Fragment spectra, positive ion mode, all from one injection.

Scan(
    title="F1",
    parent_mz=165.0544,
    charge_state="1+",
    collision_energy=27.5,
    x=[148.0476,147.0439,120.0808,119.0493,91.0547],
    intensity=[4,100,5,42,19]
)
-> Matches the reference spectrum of p-coumaric acid. Formula C9H8O3, ion [M+H]+, structure O=C(O)C=Cc1ccc(O)cc1. Could also be 3-hydroxycinnamic acid (O=C(O)C=Cc1cccc(O)c1).
Peak assignments: 147.0439 = C9H7O2+ (H2O lost); 119.0493 = C8H7O+ (CH2O2 lost); 91.0547 = C7H7+ (C2H2O3 lost)

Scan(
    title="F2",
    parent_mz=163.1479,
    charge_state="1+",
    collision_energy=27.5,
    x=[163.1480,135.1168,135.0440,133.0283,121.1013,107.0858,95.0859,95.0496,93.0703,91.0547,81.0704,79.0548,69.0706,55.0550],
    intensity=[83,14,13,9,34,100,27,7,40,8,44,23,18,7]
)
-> Ion formula C12H19+; adduct and structure open.
Peak assignments: 163.1480 = precursor; 135.1168 = C10H15+ (C2H4 lost); 121.1013 = C9H13+ (C3H6 lost); 107.0858 = C8H11+ (C4H8 lost); 95.0859 = C7H11+ (C5H8 lost); 93.0703 = C7H9+ (C5H10 lost); 91.0547 = C7H7+ (C5H12 lost); 81.0704 = C6H9+ (C6H10 lost); 79.0548 = C6H7+ (C6H12 lost); 69.0706 = C5H9+ (C7H10 lost); 55.0550 = C4H7+

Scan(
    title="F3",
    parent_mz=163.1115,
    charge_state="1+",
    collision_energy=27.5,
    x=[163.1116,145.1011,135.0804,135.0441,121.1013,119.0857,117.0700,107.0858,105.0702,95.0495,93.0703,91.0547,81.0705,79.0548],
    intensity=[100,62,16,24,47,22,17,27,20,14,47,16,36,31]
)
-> Ion formula C11H15O+; adduct and structure open.
Peak assignments: 163.1116 = precursor; 145.1011 = C11H13+ (H2O lost); 135.0804 = C9H11O+ (C2H4 lost); 121.1013 = C9H13+ (C2H2O lost); 119.0857 = C9H11+ (C2H4O lost); 117.0700 = C9H9+ (C2H6O lost); 107.0858 = C8H11+ (C3H4O lost); 105.0702 = C8H9+ (C3H6O lost); 95.0495 = C6H7O+ (C5H8 lost); 93.0703 = C7H9+ (C4H6O lost); 91.0547 = C7H7+ (C4H8O lost); 81.0705 = C6H9+ (C5H6O lost); 79.0548 = C6H7+ (C5H8O lost)

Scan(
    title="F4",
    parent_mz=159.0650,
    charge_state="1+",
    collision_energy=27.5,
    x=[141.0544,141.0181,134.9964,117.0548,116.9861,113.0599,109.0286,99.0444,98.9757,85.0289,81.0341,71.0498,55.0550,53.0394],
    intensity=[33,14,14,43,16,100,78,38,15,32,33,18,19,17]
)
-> Ion formula C7H11O4+; adduct and structure open.
Peak assignments: 141.0544 = C7H9O3+ (H2O lost); 117.0548 = C5H9O3+ (C2H2O lost); 113.0599 = C6H9O2+ (CH2O2 lost); 109.0286 = C6H5O2+ (CH6O2 lost); 99.0444 = C5H7O2+ (C2H4O2 lost); 85.0289 = C4H5O2+ (C3H6O2 lost); 81.0341 = C5H5O+ (C2H6O3 lost); 71.0498 = C4H7O+ (C3H4O3 lost); 55.0550 = C4H7+; 53.0394 = C4H5+

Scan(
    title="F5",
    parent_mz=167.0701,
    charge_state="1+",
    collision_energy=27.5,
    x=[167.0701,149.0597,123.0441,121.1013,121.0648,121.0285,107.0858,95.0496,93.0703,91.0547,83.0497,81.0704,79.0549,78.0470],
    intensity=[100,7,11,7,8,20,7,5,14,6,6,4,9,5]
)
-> Ion formula C9H11O3+; adduct and structure open.
Peak assignments: 167.0701 = precursor; 149.0597 = C9H9O2+ (H2O lost); 123.0441 = C7H7O2+ (C2H4O lost); 121.0648 = C8H9O+ (CH2O2 lost); 121.0285 = C7H5O2+ (C2H6O lost); 95.0496 = C6H7O+ (C3H4O2 lost); 93.0703 = C7H9+ (C2H2O3 lost); 91.0547 = C7H7+ (C2H4O3 lost); 83.0497 = C5H7O+ (C4H4O2 lost); 81.0704 = C6H9+ (C3H2O3 lost); 79.0549 = C6H7+ (C3H4O3 lost); 78.0470 = C6H6+•

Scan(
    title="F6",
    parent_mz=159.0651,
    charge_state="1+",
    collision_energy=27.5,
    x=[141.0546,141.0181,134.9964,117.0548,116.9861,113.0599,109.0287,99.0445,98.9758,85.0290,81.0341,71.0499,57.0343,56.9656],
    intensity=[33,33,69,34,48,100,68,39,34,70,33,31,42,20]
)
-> Ion C7H11O4+, likely [M+H]+ of C7H10O4; structure open.
Peak assignments: 141.0546 = C7H9O3+ (H2O lost); 117.0548 = C5H9O3+ (C2H2O lost); 113.0599 = C6H9O2+ (CH2O2 lost); 109.0287 = C6H5O2+ (CH6O2 lost); 99.0445 = C5H7O2+ (C2H4O2 lost); 85.0290 = C4H5O2+ (C3H6O2 lost); 81.0341 = C5H5O+ (C2H6O3 lost); 71.0499 = C4H7O+ (C3H4O3 lost); 57.0343 = C3H5O+

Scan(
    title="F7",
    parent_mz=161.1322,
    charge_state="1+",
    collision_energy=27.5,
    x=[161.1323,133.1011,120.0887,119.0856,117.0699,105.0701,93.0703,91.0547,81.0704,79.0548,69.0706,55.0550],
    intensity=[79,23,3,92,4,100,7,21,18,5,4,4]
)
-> Ion formula C12H17+; adduct and structure open.
Peak assignments: 161.1323 = precursor; 133.1011 = C10H13+ (C2H4 lost); 119.0856 = C9H11+ (C3H6 lost); 105.0701 = C8H9+ (C4H8 lost); 93.0703 = C7H9+ (C5H8 lost); 91.0547 = C7H7+ (C5H10 lost); 81.0704 = C6H9+ (C6H8 lost); 79.0548 = C6H7+ (C6H10 lost); 69.0706 = C5H9+ (C7H8 lost)

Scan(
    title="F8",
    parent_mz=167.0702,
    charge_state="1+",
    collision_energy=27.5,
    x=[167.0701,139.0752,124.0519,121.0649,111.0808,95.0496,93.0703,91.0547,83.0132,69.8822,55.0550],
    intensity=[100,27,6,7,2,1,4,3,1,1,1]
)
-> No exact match. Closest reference: Caffeic acid, O=C(O)C=Cc1ccc(O)c(O)c1 ([M+H-H2O]+ 163.0390), shifted by +4.0313 (+H4). Ion formula C9H11O3+. The formula is firmer than the structure.
Peak assignments: 167.0701 = precursor; 139.0752 = C8H11O2+ (CO lost); 121.0649 = C8H9O+ (CH2O2 lost); 111.0808 = C7H11O+ (C2O2 lost); 95.0496 = C6H7O+ (C3H4O2 lost); 93.0703 = C7H9+ (C2H2O3 lost); 91.0547 = C7H7+ (C2H4O3 lost)

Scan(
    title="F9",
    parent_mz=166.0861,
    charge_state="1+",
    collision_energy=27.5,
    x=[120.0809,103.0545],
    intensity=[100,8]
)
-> C9H11NO2, seen as [M+H]+. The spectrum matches Phenylalanine, NC(Cc1ccccc1)C(=O)O (MSI level 2). (Carboxylic acids and derivatives).
Peak assignments: 120.0809 = C8H10N+ (CH2O2 lost); 103.0545 = C8H7+ (CH5NO2 lost)

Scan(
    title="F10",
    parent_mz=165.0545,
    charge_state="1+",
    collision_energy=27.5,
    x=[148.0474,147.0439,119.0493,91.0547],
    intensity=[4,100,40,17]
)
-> Ion formula C9H9O3+; adduct and structure open. Class: Cinnamic acids and derivatives.
Peak assignments: 147.0439 = C9H7O2+ (H2O lost); 119.0493 = C8H7O+ (CH2O2 lost); 91.0547 = C7H7+ (C2H2O3 lost)

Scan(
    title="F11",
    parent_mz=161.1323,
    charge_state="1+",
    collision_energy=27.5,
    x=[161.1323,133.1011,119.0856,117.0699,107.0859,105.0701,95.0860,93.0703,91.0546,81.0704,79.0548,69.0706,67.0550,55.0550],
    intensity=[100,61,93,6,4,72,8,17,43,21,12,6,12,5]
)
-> Ion formula C12H17+; adduct and structure open.
Peak assignments: 161.1323 = precursor; 133.1011 = C10H13+ (C2H4 lost); 119.0856 = C9H11+ (C3H6 lost); 117.0699 = C9H9+ (C3H8 lost); 105.0701 = C8H9+ (C4H8 lost); 95.0860 = C7H11+ (C5H6 lost); 93.0703 = C7H9+ (C5H8 lost); 91.0546 = C7H7+ (C5H10 lost); 81.0704 = C6H9+ (C6H8 lost); 79.0548 = C6H7+ (C6H10 lost); 69.0706 = C5H9+ (C7H8 lost); 67.0550 = C5H7+ (C7H10 lost); 55.0550 = C4H7+

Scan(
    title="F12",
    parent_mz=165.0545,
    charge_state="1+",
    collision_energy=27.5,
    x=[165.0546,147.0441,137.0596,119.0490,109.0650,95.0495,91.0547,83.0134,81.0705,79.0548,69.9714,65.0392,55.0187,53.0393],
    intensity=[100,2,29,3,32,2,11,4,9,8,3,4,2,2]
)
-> Ion formula C9H9O3+; adduct and structure open.
Peak assignments: 165.0546 = precursor; 147.0441 = C9H7O2+ (H2O lost); 137.0596 = C8H9O2+ (CO lost); 119.0490 = C8H7O+ (CH2O2 lost); 109.0650 = C7H9O+ (C2O2 lost); 95.0495 = C6H7O+ (C3H2O2 lost); 91.0547 = C7H7+ (C2H2O3 lost); 83.0134 = C4H3O2+ (C5H6O lost); 81.0705 = C6H9+ (C3O3 lost); 79.0548 = C6H7+ (C3H2O3 lost); 65.0392 = C5H5+; 55.0187 = C3H3O+; 53.0393 = C4H5+

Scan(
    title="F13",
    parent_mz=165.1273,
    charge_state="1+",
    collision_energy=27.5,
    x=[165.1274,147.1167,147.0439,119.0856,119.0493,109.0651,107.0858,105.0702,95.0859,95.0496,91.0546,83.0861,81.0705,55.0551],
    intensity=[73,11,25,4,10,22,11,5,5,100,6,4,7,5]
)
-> Ion formula C11H17O+; adduct and structure open.
Peak assignments: 165.1274 = precursor; 147.1167 = C11H15+ (H2O lost); 119.0856 = C9H11+ (C2H6O lost); 109.0651 = C7H9O+ (C4H8 lost); 107.0858 = C8H11+ (C3H6O lost); 105.0702 = C8H9+ (C3H8O lost); 95.0859 = C7H11+ (C4H6O lost); 95.0496 = C6H7O+ (C5H10 lost); 91.0546 = C7H7+ (C4H10O lost); 81.0705 = C6H9+ (C5H8O lost); 55.0551 = C4H7+

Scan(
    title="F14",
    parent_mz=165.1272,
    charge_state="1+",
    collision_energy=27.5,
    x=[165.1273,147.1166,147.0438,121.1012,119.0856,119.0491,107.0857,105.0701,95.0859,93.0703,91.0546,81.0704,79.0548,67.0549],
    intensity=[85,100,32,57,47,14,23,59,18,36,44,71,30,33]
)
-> Ion formula C11H17O+; adduct and structure open. Class: Organooxygen compounds.
Peak assignments: 165.1273 = precursor; 147.1166 = C11H15+ (H2O lost); 121.1012 = C9H13+ (C2H4O lost); 119.0856 = C9H11+ (C2H6O lost); 107.0857 = C8H11+ (C3H6O lost); 105.0701 = C8H9+ (C3H8O lost); 95.0859 = C7H11+ (C4H6O lost); 93.0703 = C7H9+ (C4H8O lost); 91.0546 = C7H7+ (C4H10O lost); 81.0704 = C6H9+ (C5H8O lost); 79.0548 = C6H7+ (C5H10O lost); 67.0549 = C5H7+ (C6H10O lost)

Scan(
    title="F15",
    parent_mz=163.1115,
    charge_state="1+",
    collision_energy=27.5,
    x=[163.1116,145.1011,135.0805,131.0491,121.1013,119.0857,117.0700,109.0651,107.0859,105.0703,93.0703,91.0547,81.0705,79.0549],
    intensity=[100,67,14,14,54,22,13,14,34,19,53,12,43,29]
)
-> Ion formula C11H15O+; adduct and structure open.
Peak assignments: 163.1116 = precursor; 145.1011 = C11H13+ (H2O lost); 135.0805 = C9H11O+ (C2H4 lost); 121.1013 = C9H13+ (C2H2O lost); 119.0857 = C9H11+ (C2H4O lost); 117.0700 = C9H9+ (C2H6O lost); 109.0651 = C7H9O+ (C4H6 lost); 107.0859 = C8H11+ (C3H4O lost); 105.0703 = C8H9+ (C3H6O lost); 93.0703 = C7H9+ (C4H6O lost); 91.0547 = C7H7+ (C4H8O lost); 81.0705 = C6H9+ (C5H6O lost); 79.0549 = C6H7+ (C5H8O lost)

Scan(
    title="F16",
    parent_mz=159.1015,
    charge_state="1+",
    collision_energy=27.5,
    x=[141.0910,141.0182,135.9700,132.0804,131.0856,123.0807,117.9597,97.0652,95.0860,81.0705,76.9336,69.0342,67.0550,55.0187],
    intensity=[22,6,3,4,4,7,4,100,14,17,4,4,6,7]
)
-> Ion C8H15O3+, likely [M+H]+ of C8H14O3; structure open.
Peak assignments: 141.0910 = C8H13O2+ (H2O lost); 123.0807 = C8H11O+ (2 H2O lost); 97.0652 = C6H9O+ (C2H6O2 lost); 95.0860 = C7H11+ (CH2O2 + H2O lost); 81.0705 = C6H9+ (C2H6O3 lost); 67.0550 = C5H7+ (C3H8O3 lost); 55.0187 = C3H3O+

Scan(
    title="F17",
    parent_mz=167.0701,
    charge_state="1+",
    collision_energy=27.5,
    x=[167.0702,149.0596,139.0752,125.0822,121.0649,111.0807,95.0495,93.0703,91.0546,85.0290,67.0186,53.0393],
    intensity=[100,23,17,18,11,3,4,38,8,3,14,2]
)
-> Ion formula C9H11O3+; adduct and structure open.
Ranked candidates for C9H10O3 [M+H]+: CC1=C(C)C(O)=C(C)C(=O)C1=O: 0.07; 5-(hydroxymethyl)-2,3-dimethylcyclohexa-2,5-diene-1,4-dione, CC1=C(C)C(=O)C(CO)=CC1=O: 0.03; something else: 0.90
Peak assignments: 167.0702 = precursor; 149.0596 = C9H9O2+ (H2O lost); 139.0752 = C8H11O2+ (CO lost); 121.0649 = C8H9O+ (CH2O2 lost); 111.0807 = C7H11O+ (C2O2 lost); 95.0495 = C6H7O+ (C3H4O2 lost); 93.0703 = C7H9+ (C2H2O3 lost); 91.0546 = C7H7+ (C2H4O3 lost); 85.0290 = C4H5O2+ (C5H6O lost); 67.0186 = C4H3O+; 53.0393 = C4H5+

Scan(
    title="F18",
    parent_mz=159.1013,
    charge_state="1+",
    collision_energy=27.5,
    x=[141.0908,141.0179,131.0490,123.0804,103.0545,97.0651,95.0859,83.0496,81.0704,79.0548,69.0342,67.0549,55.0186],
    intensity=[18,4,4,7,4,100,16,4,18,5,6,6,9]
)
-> Ion formula C8H15O3+; adduct and structure open.
Peak assignments: 141.0908 = C8H13O2+ (H2O lost); 123.0804 = C8H11O+ (2 H2O lost); 97.0651 = C6H9O+ (C2H6O2 lost); 95.0859 = C7H11+ (CH2O2 + H2O lost); 81.0704 = C6H9+ (C2H6O3 lost); 79.0548 = C6H7+ (C2H8O3 lost); 69.0342 = C4H5O+ (C4H10O2 lost); 67.0549 = C5H7+ (C3H8O3 lost); 55.0186 = C3H3O+

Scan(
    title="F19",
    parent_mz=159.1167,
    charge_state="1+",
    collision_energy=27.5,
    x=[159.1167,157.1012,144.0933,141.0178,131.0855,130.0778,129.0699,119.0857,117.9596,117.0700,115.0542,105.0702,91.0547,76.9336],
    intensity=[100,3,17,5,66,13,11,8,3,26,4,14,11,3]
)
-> Ion formula C12H15+; adduct and structure open.
Peak assignments: 159.1167 = precursor; 144.0933 = C11H12+•; 131.0855 = C10H11+ (C2H4 lost); 130.0778 = C10H10+•; 129.0699 = C10H9+ (C2H6 lost); 119.0857 = C9H11+ (C3H4 lost); 117.0700 = C9H9+ (C3H6 lost); 115.0542 = C9H7+ (C3H8 lost); 105.0702 = C8H9+ (C4H6 lost); 91.0547 = C7H7+ (C5H8 lost)

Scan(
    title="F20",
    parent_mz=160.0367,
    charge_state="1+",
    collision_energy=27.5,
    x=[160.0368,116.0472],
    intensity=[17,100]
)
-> Ion C7H7NNaO2+, likely [M+Na]+ of C7H7NO2; structure open.
Ranked candidates for C7H7NO2 [M+Na]+: 2-Pyridylacetic acid, O=C(O)Cc1ccccn1: 0.19; 6-methylpyridine-2-carboxylic acid, Cc1cccc(C(=O)O)n1: 0.03; something else: 0.78
Peak assignments: 160.0368 = precursor; 116.0472 = C6H7NNa+ (CO2 lost)

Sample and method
Study organism: Hypericum longistylum
Instrument: Q Exactive
Data set: Reference metabolome of Hypericum longistylum, several tissues, redundant spectra removed
